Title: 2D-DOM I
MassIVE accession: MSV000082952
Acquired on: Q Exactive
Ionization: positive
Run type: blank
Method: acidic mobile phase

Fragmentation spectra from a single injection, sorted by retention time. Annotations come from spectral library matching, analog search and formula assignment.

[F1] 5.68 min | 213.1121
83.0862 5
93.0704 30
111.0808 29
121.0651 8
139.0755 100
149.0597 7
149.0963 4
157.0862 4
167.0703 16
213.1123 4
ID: Ion C11H17O4+, likely [M+H]+ of C11H16O4; structure open. Estimated probability 0.92.
Fragment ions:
- m/z 213.1123 C11H17O4+ precursor
- m/z 167.0703 C9H11O3+ loss of C2H6O
- m/z 149.0963 C10H13O+ loss of CH2O2 + H2O
- m/z 149.0597 C9H9O2+ loss of C2H8O2
- m/z 139.0755 C8H11O2+ loss of C3H6O2
- m/z 121.0651 C8H9O+ loss of C3H8O3
- m/z 111.0808 C7H11O+
- m/z 93.0704 C7H9+
- m/z 83.0862 C6H11+

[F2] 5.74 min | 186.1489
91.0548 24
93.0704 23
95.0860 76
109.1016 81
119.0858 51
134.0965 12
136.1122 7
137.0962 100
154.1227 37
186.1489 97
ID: The ion is C10H20NO2+. Estimated probability 1.00.
Fragment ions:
- m/z 186.1489 C10H20NO2+ precursor
- m/z 154.1227 C9H16NO+ loss of CH4O
- m/z 137.0962 C9H13O+ loss of CH7NO
- m/z 136.1122 C9H14N+ loss of CH6O2
- m/z 134.0965 C9H12N+ loss of CH8O2
- m/z 119.0858 C9H11+ loss of CH9NO2
- m/z 109.1016 C8H13+ loss of C2H7NO2
- m/z 95.0860 C7H11+ loss of C3H9NO2
- m/z 93.0704 C7H9+ loss of C3H11NO2
- m/z 91.0548 C7H7+ loss of C3H13NO2

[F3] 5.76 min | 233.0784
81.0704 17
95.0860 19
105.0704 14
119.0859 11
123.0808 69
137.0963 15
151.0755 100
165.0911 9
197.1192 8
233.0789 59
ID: Ion C11H14NaO4+, likely [M+Na]+ of C11H14O4; structure open. Likely class: Benzene and substituted derivatives. This ion alone may not settle the call. Estimated probability 0.93.
Fragment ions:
- m/z 233.0789 C11H14NaO4+ precursor
- m/z 165.0911 C10H13O2+ loss of CHNaO2
- m/z 151.0755 C9H11O2+ loss of C2H3NaO2
- m/z 137.0963 C9H13O+ loss of C2HNaO3
- m/z 123.0808 C8H11O+
- m/z 119.0859 C9H11+
- m/z 105.0704 C8H9+
- m/z 95.0860 C7H11+
- m/z 81.0704 C6H9+

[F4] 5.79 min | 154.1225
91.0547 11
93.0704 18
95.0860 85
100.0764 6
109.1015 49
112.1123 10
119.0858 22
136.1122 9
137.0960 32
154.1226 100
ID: The ion is C9H16NO+. Estimated probability 1.00.
Fragment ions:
- m/z 154.1226 C9H16NO+ precursor
- m/z 137.0960 C9H13O+ loss of NH3
- m/z 136.1122 C9H14N+ loss of H2O
- m/z 119.0858 C9H11+ loss of H2O + NH3
- m/z 112.1123 C7H14N+ loss of C2H2O
- m/z 109.1015 C8H13+ loss of CH3NO
- m/z 100.0764 C5H10NO+ loss of C4H6
- m/z 95.0860 C7H11+ loss of C2H5NO
- m/z 93.0704 C7H9+ loss of C2H7NO
- m/z 91.0547 C7H7+ loss of C2H9NO

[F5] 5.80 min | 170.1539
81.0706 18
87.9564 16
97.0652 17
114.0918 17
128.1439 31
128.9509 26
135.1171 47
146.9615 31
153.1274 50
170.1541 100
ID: The ion is C10H20NO+. Estimated probability 1.00.
Fragment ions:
- m/z 170.1541 C10H20NO+ precursor
- m/z 153.1274 C10H17O+ loss of NH3
- m/z 135.1171 C10H15+ loss of H2O + NH3
- m/z 128.1439 C8H18N+ loss of C2H2O
- m/z 114.0918 C6H12NO+ loss of C4H8
- m/z 97.0652 C6H9O+ loss of C4H11N
- m/z 81.0706 C6H9+ loss of C4H11NO

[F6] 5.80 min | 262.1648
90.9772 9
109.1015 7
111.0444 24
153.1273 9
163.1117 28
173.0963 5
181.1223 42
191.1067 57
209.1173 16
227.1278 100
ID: Ion C12H24NO5+, likely [M+NH4]+ of C12H20O5; structure open. Estimated probability 0.98.
Ranked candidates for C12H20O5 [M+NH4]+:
- 4-Oxododecanedioic acid, O=C(O)CCCCCCCC(=O)CCC(=O)O 0.30
- 6-Oxododecanedioic acid, O=C(O)CCCCCC(=O)CCCCC(=O)O 0.04
- not listed 0.66
Fragment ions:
- m/z 227.1278 C12H19O4+ loss of H2O + NH3
- m/z 209.1173 C12H17O3+ loss of 2 H2O + NH3
- m/z 191.1067 C12H15O2+ loss of H9NO3
- m/z 181.1223 C11H17O2+ loss of CH7NO3
- m/z 173.0963 C12H13O+ loss of H11NO4
- m/z 163.1117 C11H15O+ loss of CH9NO4
- m/z 153.1273 C10H17O+
- m/z 111.0444 C6H7O2+
- m/z 109.1015 C8H13+

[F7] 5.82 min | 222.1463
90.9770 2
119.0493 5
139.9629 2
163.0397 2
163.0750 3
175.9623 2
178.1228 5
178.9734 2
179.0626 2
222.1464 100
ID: No annotation.

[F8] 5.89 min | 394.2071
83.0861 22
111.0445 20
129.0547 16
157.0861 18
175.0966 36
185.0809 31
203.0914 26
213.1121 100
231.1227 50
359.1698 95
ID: Ion C17H32NO9+, likely [M+NH4]+ of C17H28O9; structure open. Estimated probability 0.95.
Fragment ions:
- m/z 359.1698 C17H27O8+ loss of H2O + NH3
- m/z 231.1227 C11H19O5+
- m/z 213.1121 C11H17O4+
- m/z 203.0914 C9H15O5+
- m/z 185.0809 C9H13O4+
- m/z 175.0966 C8H15O4+
- m/z 157.0861 C8H13O3+
- m/z 129.0547 C6H9O3+
- m/z 111.0445 C6H7O2+
- m/z 83.0861 C6H11+

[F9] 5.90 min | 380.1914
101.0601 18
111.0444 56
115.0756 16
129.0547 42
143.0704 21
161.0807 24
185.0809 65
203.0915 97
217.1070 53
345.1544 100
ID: Ion C16H30NO9+, likely [M+NH4]+ of C16H26O9; structure open. Likely class: Glycerolipids. Estimated probability 0.97.
Fragment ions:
- m/z 345.1544 C16H25O8+ loss of H2O + NH3
- m/z 217.1070 C10H17O5+
- m/z 203.0915 C9H15O5+
- m/z 185.0809 C9H13O4+
- m/z 161.0807 C7H13O4+
- m/z 143.0704 C7H11O3+
- m/z 129.0547 C6H9O3+
- m/z 115.0756 C6H11O2+
- m/z 111.0444 C6H7O2+
- m/z 101.0601 C5H9O2+

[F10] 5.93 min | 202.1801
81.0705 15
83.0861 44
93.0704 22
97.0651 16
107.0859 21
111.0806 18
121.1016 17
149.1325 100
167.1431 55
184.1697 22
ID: The ion is C11H24NO2+. Estimated probability 1.00.
Fragment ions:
- m/z 184.1697 C11H22NO+ loss of H2O
- m/z 167.1431 C11H19O+ loss of H2O + NH3
- m/z 149.1325 C11H17+ loss of 2 H2O + NH3
- m/z 121.1016 C9H13+ loss of C2H11NO2
- m/z 111.0806 C7H11O+ loss of C4H13NO
- m/z 107.0859 C8H11+ loss of C3H13NO2
- m/z 97.0651 C6H9O+
- m/z 93.0704 C7H9+
- m/z 83.0861 C6H11+
- m/z 81.0705 C6H9+

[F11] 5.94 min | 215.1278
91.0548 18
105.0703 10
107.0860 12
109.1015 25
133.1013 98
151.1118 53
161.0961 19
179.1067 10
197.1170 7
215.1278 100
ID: C11H18O4, [M+H]+: 2-Undecenedioic acid or an isomer (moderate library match). O=C(O)C=CCCCCCCCC(=O)O In shorthand, FA 11:2;O2. Compound class: Fatty Acyls.
Fragment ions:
- m/z 215.1278 C11H19O4+ precursor
- m/z 151.1118 C10H15O+ loss of CH2O2 + H2O
- m/z 133.1013 C10H13+ loss of CH6O4
- m/z 109.1015 C8H13+
- m/z 107.0860 C8H11+
- m/z 105.0703 C8H9+
- m/z 91.0548 C7H7+

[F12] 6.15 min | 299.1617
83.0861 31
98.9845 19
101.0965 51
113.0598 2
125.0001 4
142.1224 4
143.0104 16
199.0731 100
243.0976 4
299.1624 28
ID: C12H27O6P, [M+H]+: Bis(2-butoxyethyl) hydrogen phosphate or an isomer (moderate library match). CCCCOCCOP(=O)(O)OCCOCCCC.
Fragment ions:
- m/z 299.1624 C12H28O6P+ precursor
- m/z 199.0731 C6H16O5P+
- m/z 143.0104 C2H8O5P+
- m/z 101.0965 C6H13O+
- m/z 98.9845 H4O4P+
- m/z 83.0861 C6H11+

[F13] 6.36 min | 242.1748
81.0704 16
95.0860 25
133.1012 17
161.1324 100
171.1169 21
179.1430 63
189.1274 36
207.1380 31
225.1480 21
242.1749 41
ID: The ion is C13H24NO3+. Estimated probability 0.99.
Fragment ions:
- m/z 242.1749 C13H24NO3+ precursor
- m/z 207.1380 C13H19O2+ loss of H2O + NH3
- m/z 189.1274 C13H17O+ loss of 2 H2O + NH3
- m/z 179.1430 C12H19O+ loss of CH5NO2
- m/z 171.1169 C13H15+ loss of H9NO3
- m/z 161.1324 C12H17+ loss of CH7NO3
- m/z 133.1012 C10H13+
- m/z 95.0860 C7H11+
- m/z 81.0704 C6H9+

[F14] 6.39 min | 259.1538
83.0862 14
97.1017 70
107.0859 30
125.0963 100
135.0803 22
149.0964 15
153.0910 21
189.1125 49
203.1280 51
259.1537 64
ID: The ion is C13H23O5+. Possibly formed in the source. Estimated probability 1.00.
Fragment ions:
- m/z 259.1537 C13H23O5+ precursor
- m/z 203.1280 C10H19O4+ loss of C3H4O
- m/z 189.1125 C9H17O4+ loss of C4H6O
- m/z 153.0910 C9H13O2+
- m/z 149.0964 C10H13O+
- m/z 135.0803 C9H11O+
- m/z 125.0963 C8H13O+
- m/z 107.0859 C8H11+
- m/z 97.1017 C7H13+
- m/z 83.0862 C6H11+

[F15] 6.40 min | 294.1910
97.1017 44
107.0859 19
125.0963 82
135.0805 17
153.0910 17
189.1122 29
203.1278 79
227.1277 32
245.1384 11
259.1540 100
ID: Ion C13H28NO6+, likely [M+NH4]+ of C13H24O6; structure open. Estimated probability 0.99.
Ranked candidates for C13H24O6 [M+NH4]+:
- 9-O-(2,3-dihydroxypropyl) 1-O-methyl nonanedioate, COC(=O)CCCCCCCC(=O)OCC(O)CO (in silico) 0.09
- COC(=O)CCCCCCCC(=O)OC(CO)CO (in silico) 0.03
- not listed 0.88
Fragment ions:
- m/z 259.1540 C13H23O5+ loss of H2O + NH3
- m/z 245.1384 C12H21O5+ loss of CH7NO
- m/z 227.1277 C12H19O4+ loss of CH9NO2
- m/z 203.1278 C10H19O4+ loss of C3H9NO2
- m/z 189.1122 C9H17O4+
- m/z 153.0910 C9H13O2+
- m/z 135.0805 C9H11O+
- m/z 125.0963 C8H13O+
- m/z 107.0859 C8H11+
- m/z 97.1017 C7H13+

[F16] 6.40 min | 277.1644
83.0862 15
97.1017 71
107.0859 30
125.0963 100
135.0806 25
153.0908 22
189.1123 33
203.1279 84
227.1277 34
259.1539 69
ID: Ion C13H25O6+, likely [M+H]+ of C13H24O6; structure open. Estimated probability 0.98.
Ranked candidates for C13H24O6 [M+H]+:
- 9-O-(2,3-dihydroxypropyl) 1-O-methyl nonanedioate, COC(=O)CCCCCCCC(=O)OCC(O)CO (in silico) 0.14
- not listed 0.86
Fragment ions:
- m/z 259.1539 C13H23O5+ loss of H2O
- m/z 227.1277 C12H19O4+ loss of CH6O2
- m/z 203.1279 C10H19O4+ loss of C3H6O2
- m/z 189.1123 C9H17O4+ loss of C4H8O2
- m/z 135.0806 C9H11O+
- m/z 125.0963 C8H13O+
- m/z 107.0859 C8H11+
- m/z 97.1017 C7H13+
- m/z 83.0862 C6H11+

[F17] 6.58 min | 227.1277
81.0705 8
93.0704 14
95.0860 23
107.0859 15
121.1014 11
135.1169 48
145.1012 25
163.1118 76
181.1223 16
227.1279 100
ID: Level 3: related to the [M+H]+ ion of Dihydroactinidiolide, CC1(C)CCCC2(C)OC(=O)C=C12, with +CH2O2 (+46.0055 Da). Formula C12H18O4, [M+H]+. The formula is firmer than the structure.
Fragment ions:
- m/z 227.1279 C12H19O4+ precursor
- m/z 181.1223 C11H17O2+ loss of CH2O2
- m/z 163.1118 C11H15O+ loss of CH2O2 + H2O
- m/z 145.1012 C11H13+ loss of CH6O4
- m/z 135.1169 C10H15+ loss of C2H4O4
- m/z 121.1014 C9H13+
- m/z 107.0859 C8H11+
- m/z 95.0860 C7H11+
- m/z 93.0704 C7H9+
- m/z 81.0705 C6H9+

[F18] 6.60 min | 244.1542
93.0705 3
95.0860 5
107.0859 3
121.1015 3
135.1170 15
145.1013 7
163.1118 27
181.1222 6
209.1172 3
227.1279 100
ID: The ion is C12H22NO4+. Estimated probability 1.00.
Fragment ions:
- m/z 227.1279 C12H19O4+ loss of NH3
- m/z 181.1222 C11H17O2+ loss of CH5NO2
- m/z 163.1118 C11H15O+ loss of CH7NO3
- m/z 145.1013 C11H13+ loss of CH9NO4
- m/z 135.1170 C10H15+
- m/z 95.0860 C7H11+

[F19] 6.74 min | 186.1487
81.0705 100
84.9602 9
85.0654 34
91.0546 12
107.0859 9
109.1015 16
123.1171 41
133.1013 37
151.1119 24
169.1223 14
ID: The ion is C10H20NO2+. Estimated probability 1.00.
Fragment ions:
- m/z 169.1223 C10H17O2+ loss of NH3
- m/z 151.1119 C10H15O+ loss of H2O + NH3
- m/z 133.1013 C10H13+ loss of 2 H2O + NH3
- m/z 123.1171 C9H15+ loss of CH5NO2
- m/z 109.1015 C8H13+ loss of C2H7NO2
- m/z 107.0859 C8H11+ loss of C2H9NO2
- m/z 91.0546 C7H7+ loss of C3H13NO2
- m/z 85.0654 C5H9O+
- m/z 81.0705 C6H9+

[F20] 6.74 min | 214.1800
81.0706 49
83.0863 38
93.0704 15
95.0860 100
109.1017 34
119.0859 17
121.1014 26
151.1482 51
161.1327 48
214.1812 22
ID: The ion is C12H24NO2+. Estimated probability 0.99.
Fragment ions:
- m/z 214.1812 C12H24NO2+ precursor
- m/z 161.1327 C12H17+ loss of 2 H2O + NH3
- m/z 151.1482 C11H19+ loss of CH5NO2
- m/z 121.1014 C9H13+ loss of C3H11NO2
- m/z 119.0859 C9H11+ loss of C3H13NO2
- m/z 109.1017 C8H13+
- m/z 95.0860 C7H11+
- m/z 93.0704 C7H9+
- m/z 83.0863 C6H11+
- m/z 81.0706 C6H9+

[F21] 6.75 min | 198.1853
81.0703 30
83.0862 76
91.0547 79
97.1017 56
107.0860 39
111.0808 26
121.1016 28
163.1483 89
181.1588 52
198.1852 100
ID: The ion is C12H24NO+. Estimated probability 1.00.
Fragment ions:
- m/z 198.1852 C12H24NO+ precursor
- m/z 181.1588 C12H21O+ loss of NH3
- m/z 163.1483 C12H19+ loss of H2O + NH3
- m/z 121.1016 C9H13+ loss of C3H11NO
- m/z 111.0808 C7H11O+ loss of C5H13N
- m/z 107.0860 C8H11+ loss of C4H13NO
- m/z 97.1017 C7H13+
- m/z 91.0547 C7H7+
- m/z 83.0862 C6H11+
- m/z 81.0703 C6H9+

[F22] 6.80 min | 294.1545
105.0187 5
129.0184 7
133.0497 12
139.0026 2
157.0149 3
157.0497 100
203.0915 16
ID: [M+NH4]+ of Triethyl citrate (C12H20O7); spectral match. CCOC(=O)CC(O)(CC(=O)OCC)C(=O)OCC. (Organic acids and derivatives > Carboxylic acids and derivatives).
Fragment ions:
- m/z 203.0915 C9H15O5+ loss of C3H9NO2
- m/z 157.0497 C7H9O4+
- m/z 133.0497 C5H9O4+
- m/z 129.0184 C5H5O4+
- m/z 105.0187 C3H5O4+

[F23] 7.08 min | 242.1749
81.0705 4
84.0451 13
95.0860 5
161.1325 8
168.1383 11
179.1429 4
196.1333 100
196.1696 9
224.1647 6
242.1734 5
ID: Ion C13H24NO3+, likely [M+H]+ of C13H23NO3; structure open. Estimated probability 0.83.
Fragment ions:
- m/z 242.1734 C13H24NO3+ precursor
- m/z 224.1647 C13H22NO2+ loss of H2O
- m/z 196.1696 C12H22NO+ loss of CH2O2
- m/z 196.1333 C11H18NO2+ loss of C2H6O
- m/z 179.1429 C12H19O+ loss of CH5NO2
- m/z 168.1383 C10H18NO+ loss of C3H6O2
- m/z 161.1325 C12H17+ loss of CH7NO3
- m/z 95.0860 C7H11+
- m/z 84.0451 C4H6NO+
- m/z 81.0705 C6H9+

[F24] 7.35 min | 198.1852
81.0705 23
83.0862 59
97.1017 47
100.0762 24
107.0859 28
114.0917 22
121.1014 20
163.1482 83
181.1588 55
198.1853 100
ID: The ion is C12H24NO+. Estimated probability 1.00.
Fragment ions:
- m/z 198.1853 C12H24NO+ precursor
- m/z 181.1588 C12H21O+ loss of NH3
- m/z 163.1482 C12H19+ loss of H2O + NH3
- m/z 121.1014 C9H13+ loss of C3H11NO
- m/z 114.0917 C6H12NO+ loss of C6H12
- m/z 107.0859 C8H11+ loss of C4H13NO
- m/z 100.0762 C5H10NO+ loss of C7H14
- m/z 97.1017 C7H13+
- m/z 83.0862 C6H11+
- m/z 81.0705 C6H9+

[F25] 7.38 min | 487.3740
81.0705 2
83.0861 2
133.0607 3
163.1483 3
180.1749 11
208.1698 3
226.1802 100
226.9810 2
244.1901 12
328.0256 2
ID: The ion is C26H51N2O6+. Estimated probability 0.97.
Fragment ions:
- m/z 226.1802 C13H24NO2+
- m/z 180.1749 C12H22N+

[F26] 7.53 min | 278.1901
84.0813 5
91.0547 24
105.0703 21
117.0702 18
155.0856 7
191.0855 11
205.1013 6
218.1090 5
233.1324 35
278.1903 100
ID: Neutral formula C20H23N ([M+H]+); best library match Amitriptyline, SMILES CN(C)CCC=C1c2ccccc2CCc2ccccc21. Compound class: Dibenzocycloheptenes.
Fragment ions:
- m/z 278.1903 C20H24N+ precursor
- m/z 233.1324 C18H17+ loss of C2H7N
- m/z 218.1090 C17H14+•
- m/z 205.1013 C16H13+ loss of C4H11N
- m/z 191.0855 C15H11+ loss of C5H13N
- m/z 155.0856 C12H11+
- m/z 117.0702 C9H9+
- m/z 105.0703 C8H9+
- m/z 91.0547 C7H7+ benzyl/tropylium
- m/z 84.0813 C5H10N+

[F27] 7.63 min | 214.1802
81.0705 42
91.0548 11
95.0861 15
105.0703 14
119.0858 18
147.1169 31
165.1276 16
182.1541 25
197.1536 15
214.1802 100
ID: The ion is C12H24NO2+. Estimated probability 1.00.
Fragment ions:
- m/z 214.1802 C12H24NO2+ precursor
- m/z 197.1536 C12H21O2+ loss of NH3
- m/z 182.1541 C11H20NO+ loss of CH4O
- m/z 165.1276 C11H17O+ loss of CH7NO
- m/z 147.1169 C11H15+ loss of CH9NO2
- m/z 119.0858 C9H11+ loss of C3H13NO2
- m/z 105.0703 C8H9+
- m/z 95.0861 C7H11+
- m/z 91.0548 C7H7+
- m/z 81.0705 C6H9+

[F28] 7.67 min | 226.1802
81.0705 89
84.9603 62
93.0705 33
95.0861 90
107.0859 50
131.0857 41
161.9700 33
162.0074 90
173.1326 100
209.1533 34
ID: The ion is C13H24NO2+. Estimated probability 0.94.
Fragment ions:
- m/z 209.1533 C13H21O2+ loss of NH3
- m/z 173.1326 C13H17+ loss of 2 H2O + NH3
- m/z 131.0857 C10H11+ loss of C3H13NO2
- m/z 107.0859 C8H11+
- m/z 95.0861 C7H11+
- m/z 93.0705 C7H9+
- m/z 81.0705 C6H9+

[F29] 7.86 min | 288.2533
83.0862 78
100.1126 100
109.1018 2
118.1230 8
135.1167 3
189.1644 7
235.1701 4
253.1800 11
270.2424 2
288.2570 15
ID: The ion is C16H34NO3+. Likely class: Fatty Acyls. Estimated probability 1.00.
Fragment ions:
- m/z 288.2570 C16H34NO3+ precursor
- m/z 189.1644 C14H21+ loss of C2H13NO3
- m/z 118.1230 C6H16NO+
- m/z 100.1126 C6H14N+
- m/z 83.0862 C6H11+

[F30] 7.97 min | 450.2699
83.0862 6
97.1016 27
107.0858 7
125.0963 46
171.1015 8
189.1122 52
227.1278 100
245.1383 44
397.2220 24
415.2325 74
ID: Ion formula probably C21H40NO9+.
Fragment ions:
- m/z 415.2325 C21H35O8+ loss of H2O + NH3
- m/z 397.2220 C21H33O7+ loss of 2 H2O + NH3
- m/z 245.1383 C12H21O5+
- m/z 227.1278 C12H19O4+
- m/z 189.1122 C9H17O4+
- m/z 171.1015 C9H15O3+
- m/z 125.0963 C8H13O+
- m/z 107.0858 C8H11+
- m/z 97.1016 C7H13+
- m/z 83.0862 C6H11+

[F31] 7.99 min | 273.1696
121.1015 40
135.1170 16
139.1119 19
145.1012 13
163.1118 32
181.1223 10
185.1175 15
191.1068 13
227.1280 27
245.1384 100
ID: Ion C14H25O5+, likely [M+H]+ of C14H24O5; structure open. Estimated probability 0.98.
Fragment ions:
- m/z 245.1384 C12H21O5+ loss of C2H4
- m/z 227.1280 C12H19O4+ loss of C2H6O
- m/z 191.1068 C12H15O2+ loss of C2H10O3
- m/z 185.1175 C10H17O3+ loss of C4H8O2
- m/z 181.1223 C11H17O2+ loss of C3H8O3
- m/z 163.1118 C11H15O+
- m/z 145.1012 C11H13+
- m/z 139.1119 C9H15O+
- m/z 135.1170 C10H15+
- m/z 121.1015 C9H13+

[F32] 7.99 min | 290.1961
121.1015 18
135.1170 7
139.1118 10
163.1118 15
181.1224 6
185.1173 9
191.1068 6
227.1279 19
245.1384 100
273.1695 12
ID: The ion is C14H28NO5+. Estimated probability 1.00.
Fragment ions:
- m/z 273.1695 C14H25O5+ loss of NH3
- m/z 245.1384 C12H21O5+ loss of C2H7N
- m/z 227.1279 C12H19O4+ loss of C2H9NO
- m/z 191.1068 C12H15O2+ loss of C2H13NO3
- m/z 185.1173 C10H17O3+
- m/z 181.1224 C11H17O2+
- m/z 163.1118 C11H15O+
- m/z 139.1118 C9H15O+
- m/z 135.1170 C10H15+
- m/z 121.1015 C9H13+

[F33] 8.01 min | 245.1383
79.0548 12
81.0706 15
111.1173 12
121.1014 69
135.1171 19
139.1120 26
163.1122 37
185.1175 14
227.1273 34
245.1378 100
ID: The ion is C12H21O5+. Estimated probability 1.00. Co-elutes with F30, which gives this ion as a fragment: possibly formed in the source.
Fragment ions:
- m/z 245.1378 C12H21O5+ precursor
- m/z 227.1273 C12H19O4+ loss of H2O
- m/z 185.1175 C10H17O3+ loss of C2H4O2
- m/z 163.1122 C11H15O+ loss of CH6O4
- m/z 139.1120 C9H15O+
- m/z 135.1171 C10H15+
- m/z 121.1014 C9H13+
- m/z 111.1173 C8H15+
- m/z 81.0706 C6H9+
- m/z 79.0548 C6H7+

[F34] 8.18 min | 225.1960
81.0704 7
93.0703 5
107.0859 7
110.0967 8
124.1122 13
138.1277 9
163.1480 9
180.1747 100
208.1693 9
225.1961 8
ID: Ion C13H25N2O+, likely [M+H]+ of C13H24N2O; structure open. Estimated probability 0.73.
Fragment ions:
- m/z 225.1961 C13H25N2O+ precursor
- m/z 208.1693 C13H22NO+ loss of NH3
- m/z 180.1747 C12H22N+ loss of CH3NO
- m/z 163.1480 C12H19+ loss of CH6N2O
- m/z 138.1277 C9H16N+ loss of C4H9NO
- m/z 124.1122 C8H14N+
- m/z 110.0967 C7H12N+
- m/z 107.0859 C8H11+
- m/z 93.0703 C7H9+
- m/z 81.0704 C6H9+

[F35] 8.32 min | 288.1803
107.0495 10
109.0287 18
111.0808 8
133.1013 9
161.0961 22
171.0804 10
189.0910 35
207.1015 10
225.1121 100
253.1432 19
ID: The ion is C14H26NO5+. Estimated probability 1.00.
Fragment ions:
- m/z 253.1432 C14H21O4+ loss of H2O + NH3
- m/z 225.1121 C12H17O4+ loss of C2H9NO
- m/z 207.1015 C12H15O3+ loss of C2H11NO2
- m/z 189.0910 C12H13O2+ loss of C2H13NO3
- m/z 171.0804 C12H11O+
- m/z 161.0961 C11H13O+
- m/z 133.1013 C10H13+
- m/z 111.0808 C7H11O+
- m/z 109.0287 C6H5O2+
- m/z 107.0495 C7H7O+

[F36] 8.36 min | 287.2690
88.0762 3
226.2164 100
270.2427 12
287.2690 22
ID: Ion C16H35N2O2+, likely [M+H]+ of C16H34N2O2; structure open. Estimated probability 0.99.
Ranked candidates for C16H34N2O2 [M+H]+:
- N-[2-(2-hydroxyethylamino)ethyl]dodecanamide, CCCCCCCCCCCC(=O)NCCNCCO 0.23
- not listed 0.77
Fragment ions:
- m/z 287.2690 C16H35N2O2+ precursor
- m/z 270.2427 C16H32NO2+ loss of NH3
- m/z 226.2164 C14H28NO+ loss of C2H7NO

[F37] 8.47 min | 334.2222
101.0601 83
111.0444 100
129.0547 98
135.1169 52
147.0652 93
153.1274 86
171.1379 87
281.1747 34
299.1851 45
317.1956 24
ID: Ion C16H32NO6+, likely [M+NH4]+ of C16H28O6; structure open. Estimated probability 0.99.
Ranked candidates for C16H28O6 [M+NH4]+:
- O=C(O)CCCCCCCCCOC(=O)CCCCC(=O)O (in silico) 0.17
- not listed 0.83
Fragment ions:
- m/z 317.1956 C16H29O6+ loss of NH3
- m/z 299.1851 C16H27O5+ loss of H2O + NH3
- m/z 281.1747 C16H25O4+ loss of 2 H2O + NH3
- m/z 171.1379 C10H19O2+
- m/z 153.1274 C10H17O+
- m/z 147.0652 C6H11O4+
- m/z 135.1169 C10H15+
- m/z 129.0547 C6H9O3+
- m/z 111.0444 C6H7O2+
- m/z 101.0601 C5H9O2+

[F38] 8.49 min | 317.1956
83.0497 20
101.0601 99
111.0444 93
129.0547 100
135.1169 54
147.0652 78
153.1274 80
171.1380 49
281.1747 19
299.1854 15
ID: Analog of 3-hydroxydecanoyl glutamic acid (CCCCCCCC(O)CC(=O)NC(CCC(=O)O)C(=O)O); mass difference -0.9952, +CH -N. So [M+H]+ of C16H28O6. The link is tentative. Possibly an in-source product of F37.
Fragment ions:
- m/z 299.1854 C16H27O5+ loss of H2O
- m/z 281.1747 C16H25O4+ loss of 2 H2O
- m/z 153.1274 C10H17O+
- m/z 147.0652 C6H11O4+
- m/z 135.1169 C10H15+
- m/z 129.0547 C6H9O3+
- m/z 101.0601 C5H9O2+
- m/z 83.0497 C5H7O+
